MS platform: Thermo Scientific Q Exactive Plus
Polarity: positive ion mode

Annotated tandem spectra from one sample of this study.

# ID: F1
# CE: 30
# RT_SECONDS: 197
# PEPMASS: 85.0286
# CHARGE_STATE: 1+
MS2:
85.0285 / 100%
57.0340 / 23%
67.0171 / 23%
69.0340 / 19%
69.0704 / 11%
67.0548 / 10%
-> Assigned ions: 67.0171 C4H3O+, 57.0340 C3H5O+. Ion formula probably C4H5O2+. May be an in-source fragment.

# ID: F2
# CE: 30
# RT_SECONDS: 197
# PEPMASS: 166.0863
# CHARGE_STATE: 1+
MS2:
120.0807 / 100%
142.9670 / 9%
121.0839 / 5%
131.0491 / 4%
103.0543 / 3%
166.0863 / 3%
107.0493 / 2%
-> Composition C9H12NO2+; not identified further.

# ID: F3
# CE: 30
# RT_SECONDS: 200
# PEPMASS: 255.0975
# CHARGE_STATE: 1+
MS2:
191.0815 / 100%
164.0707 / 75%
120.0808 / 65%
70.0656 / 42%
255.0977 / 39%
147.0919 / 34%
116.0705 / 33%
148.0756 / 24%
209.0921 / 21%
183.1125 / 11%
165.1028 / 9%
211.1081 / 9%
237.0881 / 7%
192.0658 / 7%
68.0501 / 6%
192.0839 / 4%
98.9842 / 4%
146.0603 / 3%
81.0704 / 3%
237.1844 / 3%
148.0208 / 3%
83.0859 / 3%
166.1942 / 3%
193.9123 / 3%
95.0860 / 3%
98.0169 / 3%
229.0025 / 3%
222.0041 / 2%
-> Composition C11H15N2O5+; not identified further. Class: Carboxylic acids and derivatives.

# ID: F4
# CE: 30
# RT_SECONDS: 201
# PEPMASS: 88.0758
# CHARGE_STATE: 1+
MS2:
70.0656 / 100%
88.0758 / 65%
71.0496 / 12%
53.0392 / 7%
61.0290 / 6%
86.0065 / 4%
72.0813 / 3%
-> Fragment formulas: 71.0496 C4H7O+, 70.0656 C4H8N+, 53.0392 C4H5+. Ion C4H10NO+, likely [M+H]+ of C4H9NO; structure open.
Possible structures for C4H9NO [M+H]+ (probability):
- 3-iminobutan-2-ol, CC(=N)C(C)O (0.13)
- 4-iminobutan-2-ol, CC(O)CC=N (0.08)
- 4-iminobutan-1-ol, N=CCCCO (0.05)
- not listed (0.74)

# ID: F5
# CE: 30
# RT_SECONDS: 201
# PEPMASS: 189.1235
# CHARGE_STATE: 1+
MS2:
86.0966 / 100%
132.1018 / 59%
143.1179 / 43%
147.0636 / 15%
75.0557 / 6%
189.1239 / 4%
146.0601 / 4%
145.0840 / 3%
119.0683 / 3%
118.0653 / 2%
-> Ion C8H17N2O3+, likely [M+H]+ of C8H16N2O3; structure open.
Possible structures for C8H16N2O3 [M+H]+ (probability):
- Gly-Ile, CCC(C)C(NC(=O)CN)C(=O)O (0.15)
- Gly-Leu, CC(C)CC(NC(=O)CN)C(=O)O (0.12)
- not listed (0.73)

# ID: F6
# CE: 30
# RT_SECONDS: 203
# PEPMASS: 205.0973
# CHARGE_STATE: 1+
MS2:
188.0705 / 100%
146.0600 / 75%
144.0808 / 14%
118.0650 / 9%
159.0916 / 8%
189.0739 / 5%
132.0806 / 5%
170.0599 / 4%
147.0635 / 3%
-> Main product ions: 188.0705 C11H10NO2+, 146.0600 C9H8NO+. C11H12N2O2, seen as [M+H]+. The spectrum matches Tryptophan, NC(Cc1c[nH]c2ccccc12)C(=O)O (MSI level 2). The isomer O=C(O)CNCc1c[nH]c2ccccc12 fits about as well.

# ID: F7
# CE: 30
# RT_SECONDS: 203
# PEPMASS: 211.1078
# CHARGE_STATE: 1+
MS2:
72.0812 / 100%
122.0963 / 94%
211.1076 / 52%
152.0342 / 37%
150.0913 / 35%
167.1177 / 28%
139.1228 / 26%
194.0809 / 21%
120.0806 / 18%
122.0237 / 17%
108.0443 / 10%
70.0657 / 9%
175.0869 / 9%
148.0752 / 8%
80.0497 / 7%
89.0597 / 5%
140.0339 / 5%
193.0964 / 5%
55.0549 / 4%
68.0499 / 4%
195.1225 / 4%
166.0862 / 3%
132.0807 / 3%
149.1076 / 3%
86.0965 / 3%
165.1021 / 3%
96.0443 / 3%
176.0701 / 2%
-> Ion C10H15N2O3+, likely [M+H]+ of C10H14N2O3; structure open.
Possible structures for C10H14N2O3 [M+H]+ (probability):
- NCCCCn1c(C=O)ccc1C(=O)O (in silico) (0.12)
- not listed (0.88)

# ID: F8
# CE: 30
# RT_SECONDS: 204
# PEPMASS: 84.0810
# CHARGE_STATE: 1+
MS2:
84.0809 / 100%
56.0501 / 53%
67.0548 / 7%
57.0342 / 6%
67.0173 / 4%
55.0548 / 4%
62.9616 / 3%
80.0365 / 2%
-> Composition C5H10N+; not identified further. May be an in-source fragment.

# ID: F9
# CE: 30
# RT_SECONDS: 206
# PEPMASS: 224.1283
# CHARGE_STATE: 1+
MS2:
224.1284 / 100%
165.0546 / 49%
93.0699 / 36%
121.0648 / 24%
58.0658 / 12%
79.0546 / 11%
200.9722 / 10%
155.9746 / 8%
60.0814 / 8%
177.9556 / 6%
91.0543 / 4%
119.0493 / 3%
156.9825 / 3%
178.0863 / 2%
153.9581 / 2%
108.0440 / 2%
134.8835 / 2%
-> Composition C12H18NO3+; not identified further.

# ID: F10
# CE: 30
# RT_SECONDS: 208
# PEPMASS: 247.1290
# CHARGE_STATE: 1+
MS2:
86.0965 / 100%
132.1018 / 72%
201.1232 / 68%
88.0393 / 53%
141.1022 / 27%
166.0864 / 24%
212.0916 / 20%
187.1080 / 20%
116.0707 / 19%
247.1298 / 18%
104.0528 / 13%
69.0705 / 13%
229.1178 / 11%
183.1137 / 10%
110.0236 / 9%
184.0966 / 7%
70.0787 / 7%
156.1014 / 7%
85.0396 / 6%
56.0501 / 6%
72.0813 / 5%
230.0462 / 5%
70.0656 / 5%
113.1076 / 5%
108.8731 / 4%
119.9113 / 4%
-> C10H18N2O5, seen as [M+H]+. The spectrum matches aspartylleucine, CC(C)CC(NC(=O)C(N)CC(=O)O)C(=O)O (MSI level 2). Stereochemistry is not determined.

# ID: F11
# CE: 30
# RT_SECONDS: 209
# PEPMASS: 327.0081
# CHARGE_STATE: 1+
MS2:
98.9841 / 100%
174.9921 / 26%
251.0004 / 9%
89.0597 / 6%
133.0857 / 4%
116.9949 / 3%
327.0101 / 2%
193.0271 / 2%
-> Ion formula probably C9H19Cl3O4P+.
Possible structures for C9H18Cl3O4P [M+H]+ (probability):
- Tris(2-chloropropyl) phosphate, CC(Cl)COP(=O)(OCC(C)Cl)OCC(C)Cl (0.19)
- Tris(1-chloro-2-propyl)phosphate, CC(CCl)OP(=O)(OC(C)CCl)OC(C)CCl (0.17)
- bis(1-chloropropan-2-yl) 2-chloropropyl phosphate, CC(Cl)COP(=O)(OC(C)CCl)OC(C)CCl (0.06)
- 1-chloropropan-2-yl bis(2-chloropropyl) phosphate, CC(Cl)COP(=O)(OCC(C)Cl)OC(C)CCl (0.04)
- Tris(3-chloropropyl) phosphate, O=P(OCCCCl)(OCCCCl)OCCCCl (0.04)
- not listed (0.50)

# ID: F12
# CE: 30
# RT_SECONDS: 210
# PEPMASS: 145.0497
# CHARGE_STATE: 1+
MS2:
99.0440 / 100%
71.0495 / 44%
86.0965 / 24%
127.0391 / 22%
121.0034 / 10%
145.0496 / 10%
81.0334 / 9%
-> Formula only (level 4): C6H8O4, [M+H]+.

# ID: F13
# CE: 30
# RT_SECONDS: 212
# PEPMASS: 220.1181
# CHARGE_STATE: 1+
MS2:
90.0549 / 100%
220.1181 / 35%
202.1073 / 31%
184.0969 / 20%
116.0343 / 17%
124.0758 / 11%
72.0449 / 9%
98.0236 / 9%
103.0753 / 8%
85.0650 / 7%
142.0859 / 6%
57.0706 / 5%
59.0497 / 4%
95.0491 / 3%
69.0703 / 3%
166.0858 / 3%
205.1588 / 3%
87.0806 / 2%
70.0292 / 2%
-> pantothenic acid, C9H17NO5, [M+H]+, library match (level 2). SMILES C(=O)(NCCC(=O)O)C(O)C(C)(C)CO

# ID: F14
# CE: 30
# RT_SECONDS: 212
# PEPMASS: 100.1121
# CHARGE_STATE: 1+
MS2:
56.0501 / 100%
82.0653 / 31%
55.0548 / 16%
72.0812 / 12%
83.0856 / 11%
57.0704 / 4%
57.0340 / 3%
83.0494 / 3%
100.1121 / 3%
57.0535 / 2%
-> Composition C6H14N+; not identified further. May be an in-source fragment.

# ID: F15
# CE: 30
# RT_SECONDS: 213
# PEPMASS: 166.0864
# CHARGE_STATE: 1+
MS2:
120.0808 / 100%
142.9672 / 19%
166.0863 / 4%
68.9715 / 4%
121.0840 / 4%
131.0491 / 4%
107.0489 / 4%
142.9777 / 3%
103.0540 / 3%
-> Composition C9H12NO2+; not identified further. Class: Carboxylic acids and derivatives.

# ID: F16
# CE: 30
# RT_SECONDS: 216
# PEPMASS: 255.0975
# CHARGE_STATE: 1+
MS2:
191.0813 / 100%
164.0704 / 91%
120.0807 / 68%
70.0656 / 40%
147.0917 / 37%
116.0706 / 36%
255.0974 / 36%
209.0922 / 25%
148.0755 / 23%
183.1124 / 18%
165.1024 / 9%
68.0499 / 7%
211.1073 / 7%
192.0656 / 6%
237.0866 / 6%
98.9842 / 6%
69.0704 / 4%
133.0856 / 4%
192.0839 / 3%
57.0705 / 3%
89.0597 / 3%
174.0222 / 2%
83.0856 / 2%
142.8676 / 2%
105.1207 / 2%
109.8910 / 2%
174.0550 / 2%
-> Fragments: 191.0813 C10H11N2O2+, 164.0704 C9H10NO2+, 147.0917 C9H11N2+, 120.0807 C8H10N+, 116.0706 C5H10NO2+, 70.0656 C4H8N+. Composition C11H15N2O5+; not identified further.

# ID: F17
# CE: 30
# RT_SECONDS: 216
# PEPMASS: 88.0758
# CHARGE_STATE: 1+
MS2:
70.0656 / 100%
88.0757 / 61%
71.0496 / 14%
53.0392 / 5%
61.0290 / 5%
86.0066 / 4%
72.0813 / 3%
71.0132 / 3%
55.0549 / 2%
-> Fragments: 71.0496 C4H7O+, 70.0656 C4H8N+, 53.0392 C4H5+. Ion C4H10NO+, likely [M+H]+ of C4H9NO; structure open.
Possible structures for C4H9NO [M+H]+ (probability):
- 3-iminobutan-2-ol, CC(=N)C(C)O (0.13)
- 4-iminobutan-2-ol, CC(O)CC=N (0.08)
- 4-iminobutan-1-ol, N=CCCCO (0.05)
- not listed (0.74)

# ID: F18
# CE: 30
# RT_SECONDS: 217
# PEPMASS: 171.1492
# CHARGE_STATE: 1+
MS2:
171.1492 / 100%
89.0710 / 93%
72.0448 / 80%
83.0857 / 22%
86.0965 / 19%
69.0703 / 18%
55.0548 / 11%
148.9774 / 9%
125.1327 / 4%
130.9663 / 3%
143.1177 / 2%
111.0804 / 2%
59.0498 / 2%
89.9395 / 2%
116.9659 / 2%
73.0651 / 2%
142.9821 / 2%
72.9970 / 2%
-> Ion C9H19N2O+, likely [M+H]+ of C9H18N2O; structure open.
Possible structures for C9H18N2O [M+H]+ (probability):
- 3-Cyclohexyl-1,1-dimethylurea, CN(C)C(=O)NC1CCCCC1 (0.22)
- not listed (0.78)

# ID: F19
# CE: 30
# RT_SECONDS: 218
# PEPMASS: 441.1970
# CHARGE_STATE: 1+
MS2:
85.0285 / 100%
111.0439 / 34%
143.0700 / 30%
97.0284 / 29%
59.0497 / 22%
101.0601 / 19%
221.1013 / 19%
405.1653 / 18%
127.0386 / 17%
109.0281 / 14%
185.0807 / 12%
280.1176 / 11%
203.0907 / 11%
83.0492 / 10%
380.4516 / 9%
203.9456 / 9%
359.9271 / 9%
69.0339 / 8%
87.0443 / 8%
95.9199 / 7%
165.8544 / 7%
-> Composition C18H33O12+; not identified further.

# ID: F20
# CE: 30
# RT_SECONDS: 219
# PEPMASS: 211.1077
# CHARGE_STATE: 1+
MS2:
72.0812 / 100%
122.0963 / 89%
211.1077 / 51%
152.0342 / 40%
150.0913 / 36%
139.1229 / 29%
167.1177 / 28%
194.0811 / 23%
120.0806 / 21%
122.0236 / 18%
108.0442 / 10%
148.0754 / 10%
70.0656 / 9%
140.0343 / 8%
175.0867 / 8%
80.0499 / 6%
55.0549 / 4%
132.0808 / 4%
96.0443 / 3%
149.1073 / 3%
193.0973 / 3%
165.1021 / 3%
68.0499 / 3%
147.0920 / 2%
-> Ion C10H15N2O3+, likely [M+H]+ of C10H14N2O3; structure open.
Possible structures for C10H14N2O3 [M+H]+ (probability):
- NCCCCn1c(C=O)ccc1C(=O)O (in silico) (0.12)
- not listed (0.88)

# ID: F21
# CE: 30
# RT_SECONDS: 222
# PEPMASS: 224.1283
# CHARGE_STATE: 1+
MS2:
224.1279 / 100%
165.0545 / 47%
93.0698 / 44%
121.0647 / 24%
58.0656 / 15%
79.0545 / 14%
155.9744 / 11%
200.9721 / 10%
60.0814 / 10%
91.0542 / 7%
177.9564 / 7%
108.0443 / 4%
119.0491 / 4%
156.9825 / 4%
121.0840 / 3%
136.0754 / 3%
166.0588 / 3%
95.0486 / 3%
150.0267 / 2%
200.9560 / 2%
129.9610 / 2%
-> Composition C12H18NO3+; not identified further.

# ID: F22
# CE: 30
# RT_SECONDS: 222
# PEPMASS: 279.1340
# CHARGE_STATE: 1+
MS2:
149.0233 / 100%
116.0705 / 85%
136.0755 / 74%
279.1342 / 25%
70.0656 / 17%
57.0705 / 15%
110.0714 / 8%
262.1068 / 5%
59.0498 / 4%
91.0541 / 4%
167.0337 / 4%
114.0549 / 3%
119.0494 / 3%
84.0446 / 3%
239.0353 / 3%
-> Assigned ions: 149.0233 C8H5O3+, 136.0755 C8H10NO+, 116.0705 C5H10NO2+, 70.0656 C4H8N+. Ion C14H19N2O4+, likely [M+H]+ of C14H18N2O4; structure open.
Possible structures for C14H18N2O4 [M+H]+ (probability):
- tyrosyl-proline, NC(Cc1ccc(O)cc1)C(=O)N1CCCC1C(=O)O (0.26)
- not listed (0.74)
